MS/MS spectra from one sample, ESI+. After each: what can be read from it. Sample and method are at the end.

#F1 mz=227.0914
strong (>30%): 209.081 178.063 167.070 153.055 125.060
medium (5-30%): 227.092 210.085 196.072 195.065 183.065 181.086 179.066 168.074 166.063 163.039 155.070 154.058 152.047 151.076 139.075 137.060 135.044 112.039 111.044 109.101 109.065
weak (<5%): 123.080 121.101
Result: The ion is C11H15O5+. Retention 1.7 min.
Peak assignments: 109.065 C7H9O+; 109.101 C8H13+; 111.044 C6H7O2+; 123.080 C8H11O+; 125.060 C7H9O2+; 135.044 C8H7O2+ (C3H8O3 lost); 137.060 C8H9O2+ (C3H6O3 lost); 139.075 C8H11O2+ (C3H4O3 lost); 151.076 C9H11O2+ (C2H4O3 lost); 153.055 C8H9O3+ (C3H6O2 lost); 155.070 C8H11O3+ (C3H4O2 lost); 163.039 C9H7O3+ (C2H8O2 lost); 167.070 C9H11O3+ (C2H4O2 lost); 181.086 C10H13O3+ (CH2O2 lost); 183.065 C9H11O4+ (C2H4O lost); 195.065 C10H11O4+ (CH4O lost); 209.081 C11H13O4+ (H2O lost); 227.092 C11H15O5+ precursor

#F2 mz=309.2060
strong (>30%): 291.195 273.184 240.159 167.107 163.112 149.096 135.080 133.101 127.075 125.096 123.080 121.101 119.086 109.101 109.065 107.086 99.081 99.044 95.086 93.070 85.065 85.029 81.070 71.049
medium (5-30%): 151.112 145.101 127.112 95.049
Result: The ion is C18H29O4+. Retention 2.5 min.
Peak assignments: 71.049 C4H7O+; 81.070 C6H9+; 85.029 C4H5O2+; 85.065 C5H9O+; 93.070 C7H9+; 95.049 C6H7O+; 95.086 C7H11+; 99.044 C5H7O2+; 99.081 C6H11O+; 107.086 C8H11+; 109.065 C7H9O+; 109.101 C8H13+; 119.086 C9H11+; 121.101 C9H13+; 123.080 C8H11O+; 125.096 C8H13O+; 127.075 C7H11O2+; 127.112 C8H15O+; 133.101 C10H13+; 135.080 C9H11O+; 145.101 C11H13+; 149.096 C10H13O+; 151.112 C10H15O+; 163.112 C11H15O+; 167.107 C10H15O2+; 273.184 C18H25O2+ (2 H2O lost); 291.195 C18H27O3+ (H2O lost)

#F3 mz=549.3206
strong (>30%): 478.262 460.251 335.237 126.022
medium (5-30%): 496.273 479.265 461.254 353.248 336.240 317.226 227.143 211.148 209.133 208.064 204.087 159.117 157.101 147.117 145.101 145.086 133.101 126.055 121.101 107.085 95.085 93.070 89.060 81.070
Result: Ion formula probably C26H49N2O8S+. Another ion of the same compound would help confirm this. Retention 2.3 min.
Peak assignments: 81.070 C6H9+; 89.060 C4H9O2+; 93.070 C7H9+; 95.085 C7H11+; 107.085 C8H11+; 121.101 C9H13+; 126.022 C2H8NO3S+; 126.055 C6H8NO2+; 133.101 C10H13+; 145.086 C7H13O3+; 145.101 C11H13+; 147.117 C11H15+; 157.101 C12H13+; 159.117 C12H15+; 204.087 C8H14NO5+; 208.064 C7H14NO4S+; 211.148 C16H19+; 227.143 C16H19O+; 317.226 C16H33N2O2S+; 460.251 C26H38NO4S+ (H11NO4 lost); 478.262 C26H40NO5S+ (H9NO3 lost); 496.273 C26H42NO6S+ (2 H2O + NH3 lost)

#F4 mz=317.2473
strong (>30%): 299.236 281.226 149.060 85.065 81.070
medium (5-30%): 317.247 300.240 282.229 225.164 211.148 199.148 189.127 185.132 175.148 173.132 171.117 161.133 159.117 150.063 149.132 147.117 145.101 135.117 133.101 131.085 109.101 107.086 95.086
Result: Level 3: C21H32O2 | [M+H]+ | pregnenolone or isomer | CC(=O)C1CCC2C3CC=C4CC(O)CCC4(C)C3CCC12C. Compound class: Lipids and lipid-like molecules / Steroids and steroid derivatives. Retention 2.6 min.
Peak assignments: 81.070 C6H9+; 85.065 C5H9O+; 95.086 C7H11+; 107.086 C8H11+; 109.101 C8H13+; 131.085 C10H11+; 133.101 C10H13+; 135.117 C10H15+; 145.101 C11H13+; 147.117 C11H15+; 149.132 C11H17+; 159.117 C12H15+; 161.133 C12H17+; 171.117 C13H15+; 173.132 C13H17+; 175.148 C13H19+; 185.132 C14H17+; 199.148 C15H19+; 281.226 C21H29+ (2 H2O lost); 299.236 C21H31O+ (H2O lost); 317.247 C21H33O2+ precursor

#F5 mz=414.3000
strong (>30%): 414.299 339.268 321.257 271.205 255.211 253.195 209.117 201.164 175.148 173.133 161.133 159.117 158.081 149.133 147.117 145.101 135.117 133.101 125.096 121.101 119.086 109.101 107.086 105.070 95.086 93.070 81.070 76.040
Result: The ion is C26H40NO3+. Class: Steroids and steroid derivatives. Retention 2.7 min.
Peak assignments: 76.040 C2H6NO2+; 81.070 C6H9+; 93.070 C7H9+; 95.086 C7H11+; 105.070 C8H9+; 107.086 C8H11+; 109.101 C8H13+; 119.086 C9H11+; 121.101 C9H13+; 125.096 C8H13O+; 133.101 C10H13+; 135.117 C10H15+; 145.101 C11H13+; 147.117 C11H15+; 149.133 C11H17+; 158.081 C7H12NO3+; 159.117 C12H15+; 161.133 C12H17+; 173.133 C13H17+; 175.148 C13H19+; 201.164 C15H21+; 209.117 C12H17O3+; 253.195 C19H25+; 255.211 C19H27+; 271.205 C19H27O+; 321.257 C24H33+ (C2H7NO3 lost); 339.268 C24H35O+ (C2H5NO2 lost); 414.299 C26H40NO3+ precursor

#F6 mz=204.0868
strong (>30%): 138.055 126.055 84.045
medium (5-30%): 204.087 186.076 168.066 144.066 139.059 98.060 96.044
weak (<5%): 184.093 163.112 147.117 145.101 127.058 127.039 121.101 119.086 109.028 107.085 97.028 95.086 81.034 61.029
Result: The ion is C8H14NO5+. Class: Organooxygen compounds. Retention 2.7 min.
Peak assignments: 84.045 C4H6NO+; 96.044 C5H6NO+; 98.060 C5H8NO+; 126.055 C6H8NO2+ (C2H6O3 lost); 138.055 C7H8NO2+ (CH6O3 lost); 144.066 C6H10NO3+ (C2H4O2 lost); 168.066 C8H10NO3+ (2 H2O lost); 186.076 C8H12NO4+ (H2O lost); 204.087 C8H14NO5+ precursor

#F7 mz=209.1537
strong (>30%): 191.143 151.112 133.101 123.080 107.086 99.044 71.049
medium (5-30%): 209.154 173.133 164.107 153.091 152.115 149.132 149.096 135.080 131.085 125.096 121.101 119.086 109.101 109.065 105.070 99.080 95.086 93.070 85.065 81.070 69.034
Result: The ion is C13H21O2+. Retention 2.3 min.
Peak assignments: 69.034 C4H5O+; 71.049 C4H7O+; 81.070 C6H9+; 85.065 C5H9O+; 93.070 C7H9+; 95.086 C7H11+; 99.044 C5H7O2+; 99.080 C6H11O+; 105.070 C8H9+; 107.086 C8H11+; 109.065 C7H9O+; 109.101 C8H13+; 119.086 C9H11+ (C4H10O2 lost); 121.101 C9H13+ (C4H8O2 lost); 123.080 C8H11O+ (C5H10O lost); 125.096 C8H13O+ (C5H8O lost); 131.085 C10H11+ (C3H10O2 lost); 133.101 C10H13+ (C3H8O2 lost); 135.080 C9H11O+ (C4H10O lost); 149.096 C10H13O+ (C3H8O lost); 149.132 C11H17+ (C2H4O2 lost); 151.112 C10H15O+ (C3H6O lost); 153.091 C9H13O2+ (C4H8 lost); 173.133 C13H17+ (2 H2O lost); 191.143 C13H19O+ (H2O lost); 209.154 C13H21O2+ precursor

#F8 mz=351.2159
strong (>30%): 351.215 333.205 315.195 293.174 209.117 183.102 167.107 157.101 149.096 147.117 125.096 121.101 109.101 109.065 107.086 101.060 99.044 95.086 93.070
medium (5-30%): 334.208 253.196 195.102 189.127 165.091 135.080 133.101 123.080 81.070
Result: The ion is C20H31O5+. Retention 2.9 min.
Peak assignments: 81.070 C6H9+; 93.070 C7H9+; 95.086 C7H11+; 99.044 C5H7O2+; 101.060 C5H9O2+; 107.086 C8H11+; 109.065 C7H9O+; 109.101 C8H13+; 121.101 C9H13+; 123.080 C8H11O+; 125.096 C8H13O+; 133.101 C10H13+; 135.080 C9H11O+; 147.117 C11H15+; 149.096 C10H13O+; 157.101 C12H13+; 165.091 C10H13O2+; 167.107 C10H15O2+; 183.102 C10H15O3+; 189.127 C13H17O+; 195.102 C11H15O3+; 209.117 C12H17O3+; 253.196 C19H25+ (CH6O5 lost); 293.174 C17H25O4+ (C3H6O lost); 315.195 C20H27O3+ (2 H2O lost); 333.205 C20H29O4+ (H2O lost); 351.215 C20H31O5+ precursor

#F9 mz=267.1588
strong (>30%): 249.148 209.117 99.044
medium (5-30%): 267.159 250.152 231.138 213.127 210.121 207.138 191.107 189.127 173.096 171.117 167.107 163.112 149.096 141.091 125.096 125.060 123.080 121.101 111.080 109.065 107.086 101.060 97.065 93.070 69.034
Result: The ion is C15H23O4+. Retention 2.4 min.
Peak assignments: 69.034 C4H5O+; 93.070 C7H9+; 97.065 C6H9O+; 99.044 C5H7O2+; 101.060 C5H9O2+; 107.086 C8H11+; 109.065 C7H9O+; 111.080 C7H11O+; 121.101 C9H13+; 123.080 C8H11O+; 125.060 C7H9O2+; 125.096 C8H13O+; 141.091 C8H13O2+; 149.096 C10H13O+; 163.112 C11H15O+; 167.107 C10H15O2+; 171.117 C13H15+ (C2H8O4 lost); 173.096 C12H13O+ (C3H10O3 lost); 189.127 C13H17O+ (C2H6O3 lost); 191.107 C12H15O2+ (C3H8O2 lost); 207.138 C13H19O2+ (C2H4O2 lost); 209.117 C12H17O3+ (C3H6O lost); 213.127 C15H17O+ (3 H2O lost); 231.138 C15H19O2+ (2 H2O lost); 249.148 C15H21O3+ (H2O lost); 267.159 C15H23O4+ precursor

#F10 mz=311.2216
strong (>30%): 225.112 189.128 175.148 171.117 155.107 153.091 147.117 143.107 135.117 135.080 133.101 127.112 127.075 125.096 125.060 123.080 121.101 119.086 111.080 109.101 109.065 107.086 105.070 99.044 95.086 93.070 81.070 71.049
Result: The ion is C18H31O4+. Retention 2.5 min.
Peak assignments: 71.049 C4H7O+; 81.070 C6H9+; 93.070 C7H9+; 95.086 C7H11+; 99.044 C5H7O2+; 105.070 C8H9+; 107.086 C8H11+; 109.065 C7H9O+; 109.101 C8H13+; 111.080 C7H11O+; 119.086 C9H11+; 121.101 C9H13+; 123.080 C8H11O+; 125.060 C7H9O2+; 125.096 C8H13O+; 127.075 C7H11O2+; 127.112 C8H15O+; 133.101 C10H13+; 135.080 C9H11O+; 135.117 C10H15+; 143.107 C8H15O2+; 147.117 C11H15+; 153.091 C9H13O2+; 155.107 C9H15O2+; 171.117 C13H15+; 175.148 C13H19+; 225.112 C12H17O4+ (C6H14 lost)

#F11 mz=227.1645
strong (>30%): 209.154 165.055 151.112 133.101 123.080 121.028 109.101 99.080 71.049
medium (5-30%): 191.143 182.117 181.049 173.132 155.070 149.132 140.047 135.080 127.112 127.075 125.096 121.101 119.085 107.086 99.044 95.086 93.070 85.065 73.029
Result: The ion is C13H23O3+. Retention 2.1 min.
Peak assignments: 71.049 C4H7O+; 73.029 C3H5O2+; 85.065 C5H9O+; 93.070 C7H9+; 95.086 C7H11+; 99.044 C5H7O2+; 99.080 C6H11O+; 107.086 C8H11+; 109.101 C8H13+; 119.085 C9H11+; 121.101 C9H13+; 123.080 C8H11O+; 125.096 C8H13O+; 127.075 C7H11O2+; 127.112 C8H15O+; 133.101 C10H13+ (C3H10O3 lost); 149.132 C11H17+ (C2H6O3 lost); 151.112 C10H15O+ (C3H8O2 lost); 155.070 C8H11O3+ (C5H12 lost); 173.132 C13H17+ (3 H2O lost); 191.143 C13H19O+ (2 H2O lost); 209.154 C13H21O2+ (H2O lost)

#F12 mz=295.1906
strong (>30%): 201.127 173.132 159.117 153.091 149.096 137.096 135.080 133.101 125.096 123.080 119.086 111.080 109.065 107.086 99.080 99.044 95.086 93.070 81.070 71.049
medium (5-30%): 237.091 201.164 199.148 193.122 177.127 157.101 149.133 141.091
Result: Likely formula C17H26O4 ([M+H]+, ion C17H27O4+). Retention 2.4 min.
Peak assignments: 71.049 C4H7O+; 81.070 C6H9+; 93.070 C7H9+; 95.086 C7H11+; 99.044 C5H7O2+; 99.080 C6H11O+; 107.086 C8H11+; 109.065 C7H9O+; 111.080 C7H11O+; 119.086 C9H11+; 123.080 C8H11O+; 125.096 C8H13O+; 133.101 C10H13+; 135.080 C9H11O+; 137.096 C9H13O+; 141.091 C8H13O2+; 149.096 C10H13O+; 149.133 C11H17+; 153.091 C9H13O2+; 157.101 C12H13+; 159.117 C12H15+; 173.132 C13H17+; 177.127 C12H17O+; 193.122 C12H17O2+; 199.148 C15H19+ (C2H8O4 lost); 201.127 C14H17O+ (C3H10O3 lost); 201.164 C15H21+ (C2H6O4 lost)

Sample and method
Organism: Homo sapiens
MS platform: Q Exactive
This injection: extract: ethanol-water (9:1); time: day 5; method: C18 reverse phase, positive ESI, Q Exactive; material: feces
Repository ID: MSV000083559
